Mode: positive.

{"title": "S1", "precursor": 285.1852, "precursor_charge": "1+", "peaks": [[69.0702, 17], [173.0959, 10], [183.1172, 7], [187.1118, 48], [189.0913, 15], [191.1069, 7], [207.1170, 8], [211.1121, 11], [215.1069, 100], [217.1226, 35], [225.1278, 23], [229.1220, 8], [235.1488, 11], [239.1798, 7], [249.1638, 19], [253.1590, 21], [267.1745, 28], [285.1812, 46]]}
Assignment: Ion formula C19H25O2+; adduct and structure open. Estimated probability 1.00. RT = 6.4 min

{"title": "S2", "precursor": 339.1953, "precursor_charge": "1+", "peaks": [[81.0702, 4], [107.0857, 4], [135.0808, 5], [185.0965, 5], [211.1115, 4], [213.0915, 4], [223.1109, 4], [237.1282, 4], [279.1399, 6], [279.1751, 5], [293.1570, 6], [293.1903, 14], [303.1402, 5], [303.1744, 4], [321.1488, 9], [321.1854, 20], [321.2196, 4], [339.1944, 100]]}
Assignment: Ion formula C22H27O3+; adduct and structure open. Estimated probability 1.00. RT = 5.8 min.
Ranked candidates: 8% CCC=CCC(O)C=CC1C=CC(=O)C1CC=CCC#CCCC(=O)O as [M+H-H2O]+ (in silico) | 4% CC12CCC(=O)C=C1C=CC1C2=CCC2(C)C1CCC21CCC(=O)O1 as [M+H]+ | 88% not listed

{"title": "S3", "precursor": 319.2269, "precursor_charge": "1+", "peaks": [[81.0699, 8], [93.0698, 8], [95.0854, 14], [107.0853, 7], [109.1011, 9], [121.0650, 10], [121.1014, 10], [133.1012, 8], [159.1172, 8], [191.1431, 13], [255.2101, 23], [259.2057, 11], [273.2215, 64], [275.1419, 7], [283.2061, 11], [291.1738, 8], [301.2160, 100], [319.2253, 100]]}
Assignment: Ion formula C20H31O3+; adduct and structure open. Estimated probability 1.00. RT = 6.1 min.
Ranked candidates: 30% Prostaglandin A1, CCCCCC(O)C=CC1C=CC(=O)C1CCCCCCC(=O)O as [M+H-H2O]+ | 9% Steviol, C=C1CC23CCC4C(C)(C(=O)O)CCCC4(C)C2CCC1(O)C3 as [M+H]+ | 6% CCCCCC(O)C=CC1C(=O)CCC1CCCC=CCC(=O)O as [M+H-H2O]+ | 55% not listed

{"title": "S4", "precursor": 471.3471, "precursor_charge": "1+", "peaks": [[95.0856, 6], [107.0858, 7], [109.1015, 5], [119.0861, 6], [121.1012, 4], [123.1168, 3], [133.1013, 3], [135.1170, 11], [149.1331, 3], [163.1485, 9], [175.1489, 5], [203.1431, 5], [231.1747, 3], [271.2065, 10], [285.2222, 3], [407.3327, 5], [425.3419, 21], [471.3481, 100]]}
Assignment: Ion formula C30H47O4+; adduct and structure open. Estimated probability 1.00. RT = 6.3 min

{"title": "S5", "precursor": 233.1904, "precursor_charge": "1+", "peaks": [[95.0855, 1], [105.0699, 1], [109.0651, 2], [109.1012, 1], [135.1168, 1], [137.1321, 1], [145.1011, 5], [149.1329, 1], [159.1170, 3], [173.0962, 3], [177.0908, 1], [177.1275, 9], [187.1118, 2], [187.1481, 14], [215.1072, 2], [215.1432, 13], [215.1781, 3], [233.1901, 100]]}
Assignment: Ion formula C16H25O+; adduct and structure open. Estimated probability 0.99. RT = 6.3 min

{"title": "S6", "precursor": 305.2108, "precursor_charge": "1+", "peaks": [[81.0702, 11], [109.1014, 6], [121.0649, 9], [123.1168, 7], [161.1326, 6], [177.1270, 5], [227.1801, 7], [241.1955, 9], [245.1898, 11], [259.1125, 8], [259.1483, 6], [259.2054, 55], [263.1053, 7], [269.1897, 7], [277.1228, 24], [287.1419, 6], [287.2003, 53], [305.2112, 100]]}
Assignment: Ion formula C19H29O3+; adduct and structure open. Estimated probability 0.99. RT = 5.9 min

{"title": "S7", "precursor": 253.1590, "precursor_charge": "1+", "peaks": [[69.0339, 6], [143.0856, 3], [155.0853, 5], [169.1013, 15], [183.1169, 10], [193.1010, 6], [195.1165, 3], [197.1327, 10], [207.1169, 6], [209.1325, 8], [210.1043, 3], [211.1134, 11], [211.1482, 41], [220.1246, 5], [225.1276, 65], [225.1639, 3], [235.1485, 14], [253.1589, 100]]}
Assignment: Ion formula C18H21O+; adduct and structure open. Estimated probability 1.00. RT = 6.4 min

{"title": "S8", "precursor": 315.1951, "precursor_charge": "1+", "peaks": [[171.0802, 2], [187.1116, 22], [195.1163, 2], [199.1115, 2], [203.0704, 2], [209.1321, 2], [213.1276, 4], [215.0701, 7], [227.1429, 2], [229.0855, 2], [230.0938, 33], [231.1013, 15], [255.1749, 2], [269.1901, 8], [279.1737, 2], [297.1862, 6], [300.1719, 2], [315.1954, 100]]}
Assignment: Ion formula C20H27O3+; adduct and structure open. Estimated probability 0.99. RT = 6.0 min

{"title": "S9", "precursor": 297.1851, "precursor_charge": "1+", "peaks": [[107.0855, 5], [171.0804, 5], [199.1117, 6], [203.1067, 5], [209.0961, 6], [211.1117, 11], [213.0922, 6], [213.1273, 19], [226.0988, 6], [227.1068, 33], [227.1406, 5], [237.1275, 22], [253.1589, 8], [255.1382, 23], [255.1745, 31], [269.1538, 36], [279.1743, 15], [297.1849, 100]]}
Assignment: Ion formula C20H25O2+; adduct and structure open. Estimated probability 1.00. RT = 6.2 min

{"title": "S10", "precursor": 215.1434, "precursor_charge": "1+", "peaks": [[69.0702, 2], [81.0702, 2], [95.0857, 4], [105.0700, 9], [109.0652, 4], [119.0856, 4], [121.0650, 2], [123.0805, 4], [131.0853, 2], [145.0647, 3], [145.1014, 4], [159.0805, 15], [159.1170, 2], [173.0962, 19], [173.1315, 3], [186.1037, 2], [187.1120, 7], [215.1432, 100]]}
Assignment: Ion formula C15H19O+; adduct and structure open. Estimated probability 1.00. RT = 5.7 min

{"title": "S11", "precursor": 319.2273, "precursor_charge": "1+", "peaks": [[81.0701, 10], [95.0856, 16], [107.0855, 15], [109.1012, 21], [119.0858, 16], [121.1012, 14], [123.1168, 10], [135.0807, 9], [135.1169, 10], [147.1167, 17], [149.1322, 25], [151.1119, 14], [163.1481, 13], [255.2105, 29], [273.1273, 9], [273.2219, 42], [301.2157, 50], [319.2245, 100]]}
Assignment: No annotation. RT = 5.7 min

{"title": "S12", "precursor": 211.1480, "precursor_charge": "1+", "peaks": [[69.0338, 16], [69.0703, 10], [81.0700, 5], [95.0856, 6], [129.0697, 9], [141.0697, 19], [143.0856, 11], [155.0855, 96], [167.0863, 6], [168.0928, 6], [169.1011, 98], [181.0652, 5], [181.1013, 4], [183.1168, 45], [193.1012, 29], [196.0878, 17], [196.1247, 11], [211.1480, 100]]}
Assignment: Ion formula C16H19+; adduct and structure open. Estimated probability 0.99. RT = 6.0 min

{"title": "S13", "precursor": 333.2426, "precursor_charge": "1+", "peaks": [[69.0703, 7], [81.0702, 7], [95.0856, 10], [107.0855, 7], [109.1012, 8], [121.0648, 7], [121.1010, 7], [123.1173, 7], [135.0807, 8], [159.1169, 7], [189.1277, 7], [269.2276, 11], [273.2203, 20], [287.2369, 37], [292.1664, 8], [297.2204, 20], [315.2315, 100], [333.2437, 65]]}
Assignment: Ion formula C21H33O3+; adduct and structure open. Estimated probability 1.00. RT = 6.3 min

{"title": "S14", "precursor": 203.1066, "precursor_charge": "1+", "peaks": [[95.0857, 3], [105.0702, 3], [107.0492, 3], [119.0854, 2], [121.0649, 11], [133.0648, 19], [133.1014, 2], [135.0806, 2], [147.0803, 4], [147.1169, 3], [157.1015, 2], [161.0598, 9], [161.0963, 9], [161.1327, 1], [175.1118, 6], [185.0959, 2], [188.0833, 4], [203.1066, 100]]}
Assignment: Ion formula C13H15O2+; adduct and structure open. Estimated probability 0.99. RT = 6.2 min

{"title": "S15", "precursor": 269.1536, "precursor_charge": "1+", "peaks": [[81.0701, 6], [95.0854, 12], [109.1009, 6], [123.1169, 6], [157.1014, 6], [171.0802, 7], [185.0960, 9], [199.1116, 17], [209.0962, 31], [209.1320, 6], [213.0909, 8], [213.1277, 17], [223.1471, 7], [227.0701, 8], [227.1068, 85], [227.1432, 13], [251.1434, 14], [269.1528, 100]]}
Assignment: Ion formula C18H21O2+; adduct and structure open. Estimated probability 0.99. RT = 5.9 min

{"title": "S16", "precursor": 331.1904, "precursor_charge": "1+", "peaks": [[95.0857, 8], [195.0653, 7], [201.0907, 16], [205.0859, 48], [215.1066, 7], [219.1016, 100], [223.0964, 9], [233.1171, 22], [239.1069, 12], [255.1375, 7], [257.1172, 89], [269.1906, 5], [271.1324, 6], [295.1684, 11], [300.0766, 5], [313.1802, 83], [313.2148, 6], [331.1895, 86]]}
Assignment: Ion formula C20H27O4+; adduct and structure open. Estimated probability 1.00. RT = 5.9 min

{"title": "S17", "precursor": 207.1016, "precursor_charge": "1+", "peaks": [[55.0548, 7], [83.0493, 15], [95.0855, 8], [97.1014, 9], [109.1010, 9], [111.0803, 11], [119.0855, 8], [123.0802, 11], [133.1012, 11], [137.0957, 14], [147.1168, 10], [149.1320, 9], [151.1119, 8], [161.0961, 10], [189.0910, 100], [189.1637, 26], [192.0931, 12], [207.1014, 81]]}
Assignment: Ion formula C12H15O3+; adduct and structure open. Estimated probability 0.99. RT = 6.1 min

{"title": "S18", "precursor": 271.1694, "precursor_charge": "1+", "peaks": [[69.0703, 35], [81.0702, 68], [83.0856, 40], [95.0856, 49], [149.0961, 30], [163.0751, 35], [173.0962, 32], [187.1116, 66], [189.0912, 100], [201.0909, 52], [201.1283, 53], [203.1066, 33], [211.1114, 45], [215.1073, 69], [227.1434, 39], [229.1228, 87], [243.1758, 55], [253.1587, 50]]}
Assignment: No annotation. RT = 6.2 min

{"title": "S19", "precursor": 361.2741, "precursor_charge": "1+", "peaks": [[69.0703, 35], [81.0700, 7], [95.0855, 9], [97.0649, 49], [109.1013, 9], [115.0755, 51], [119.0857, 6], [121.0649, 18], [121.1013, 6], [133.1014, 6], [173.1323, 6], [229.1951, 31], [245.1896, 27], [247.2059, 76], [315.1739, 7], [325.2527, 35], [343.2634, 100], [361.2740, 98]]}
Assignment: Ion formula C23H37O3+; adduct and structure open. Estimated probability 0.99. RT = 6.5 min

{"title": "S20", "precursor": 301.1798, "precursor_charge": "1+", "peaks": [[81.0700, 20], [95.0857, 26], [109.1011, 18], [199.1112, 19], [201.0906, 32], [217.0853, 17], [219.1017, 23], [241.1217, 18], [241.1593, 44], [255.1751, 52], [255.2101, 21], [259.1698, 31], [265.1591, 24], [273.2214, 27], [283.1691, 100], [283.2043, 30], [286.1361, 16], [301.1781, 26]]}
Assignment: Ion formula C19H25O3+; adduct and structure open. Estimated probability 0.99. RT = 6.0 min

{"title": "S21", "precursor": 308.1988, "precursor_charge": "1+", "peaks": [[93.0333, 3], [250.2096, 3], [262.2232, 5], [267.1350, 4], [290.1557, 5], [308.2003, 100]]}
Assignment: No annotation. RT = 6.3 min

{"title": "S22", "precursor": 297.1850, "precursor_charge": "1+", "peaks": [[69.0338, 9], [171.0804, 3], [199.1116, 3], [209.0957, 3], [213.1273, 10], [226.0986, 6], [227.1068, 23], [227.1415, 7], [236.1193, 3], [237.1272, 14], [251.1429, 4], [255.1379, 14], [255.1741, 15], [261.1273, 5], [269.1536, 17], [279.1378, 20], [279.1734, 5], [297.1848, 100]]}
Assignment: Ion formula C20H25O2+; adduct and structure open. Estimated probability 1.00. RT = 5.8 min

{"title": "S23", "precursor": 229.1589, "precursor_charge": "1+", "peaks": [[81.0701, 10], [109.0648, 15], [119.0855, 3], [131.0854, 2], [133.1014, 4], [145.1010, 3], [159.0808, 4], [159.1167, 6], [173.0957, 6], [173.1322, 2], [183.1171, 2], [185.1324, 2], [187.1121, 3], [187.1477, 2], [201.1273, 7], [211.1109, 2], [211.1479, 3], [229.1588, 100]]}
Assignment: Ion formula C16H21O+; adduct and structure open. Estimated probability 1.00. RT = 5.8 min

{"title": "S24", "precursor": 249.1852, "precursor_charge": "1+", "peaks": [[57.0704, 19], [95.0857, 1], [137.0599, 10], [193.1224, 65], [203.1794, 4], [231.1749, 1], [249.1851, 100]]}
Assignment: Ion formula C16H25O2+; adduct and structure open. Estimated probability 1.00. RT = 6.4 min

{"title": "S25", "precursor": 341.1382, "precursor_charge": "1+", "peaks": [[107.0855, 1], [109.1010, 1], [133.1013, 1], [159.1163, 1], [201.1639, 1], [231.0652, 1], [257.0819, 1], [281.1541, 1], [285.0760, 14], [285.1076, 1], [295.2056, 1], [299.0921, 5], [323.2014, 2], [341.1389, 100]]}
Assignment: Ion formula C20H21O5+; adduct and structure open. Estimated probability 0.98. RT = 6.2 min

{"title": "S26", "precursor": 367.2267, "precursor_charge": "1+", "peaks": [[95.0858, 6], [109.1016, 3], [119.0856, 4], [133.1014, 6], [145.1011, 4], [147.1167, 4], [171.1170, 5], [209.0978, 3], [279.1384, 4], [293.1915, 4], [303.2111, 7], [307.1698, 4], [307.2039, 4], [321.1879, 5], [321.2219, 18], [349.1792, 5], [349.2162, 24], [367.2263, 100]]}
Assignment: Ion formula C24H31O3+; adduct and structure open. Estimated probability 0.99. RT = 6.3 min

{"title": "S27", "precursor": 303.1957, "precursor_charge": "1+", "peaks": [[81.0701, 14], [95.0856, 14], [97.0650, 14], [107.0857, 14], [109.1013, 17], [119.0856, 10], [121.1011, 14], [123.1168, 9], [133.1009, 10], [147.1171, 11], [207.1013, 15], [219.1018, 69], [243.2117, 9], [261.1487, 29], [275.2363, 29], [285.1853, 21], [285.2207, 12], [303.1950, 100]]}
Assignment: Ion formula C19H27O3+; adduct and structure open. Estimated probability 0.99. RT = 6.3 min

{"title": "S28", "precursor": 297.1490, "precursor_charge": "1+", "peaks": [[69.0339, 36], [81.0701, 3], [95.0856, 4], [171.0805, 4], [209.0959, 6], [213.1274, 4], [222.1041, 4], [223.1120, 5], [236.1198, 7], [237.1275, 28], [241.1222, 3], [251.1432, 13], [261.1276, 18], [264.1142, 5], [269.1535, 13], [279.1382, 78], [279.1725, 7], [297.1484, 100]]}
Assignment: Ion formula C19H21O3+; adduct and structure open. Estimated probability 0.98. RT = 5.7 min

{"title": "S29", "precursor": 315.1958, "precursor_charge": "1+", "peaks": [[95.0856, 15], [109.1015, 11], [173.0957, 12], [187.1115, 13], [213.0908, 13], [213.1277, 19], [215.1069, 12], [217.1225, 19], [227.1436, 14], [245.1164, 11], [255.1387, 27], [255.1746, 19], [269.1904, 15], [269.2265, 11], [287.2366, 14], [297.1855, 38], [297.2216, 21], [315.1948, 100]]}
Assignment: Ion formula C20H27O3+; adduct and structure open. Estimated probability 1.00. RT = 6.4 min

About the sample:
Source given for the study: environmental samples
Instrument: Q Exactive
Study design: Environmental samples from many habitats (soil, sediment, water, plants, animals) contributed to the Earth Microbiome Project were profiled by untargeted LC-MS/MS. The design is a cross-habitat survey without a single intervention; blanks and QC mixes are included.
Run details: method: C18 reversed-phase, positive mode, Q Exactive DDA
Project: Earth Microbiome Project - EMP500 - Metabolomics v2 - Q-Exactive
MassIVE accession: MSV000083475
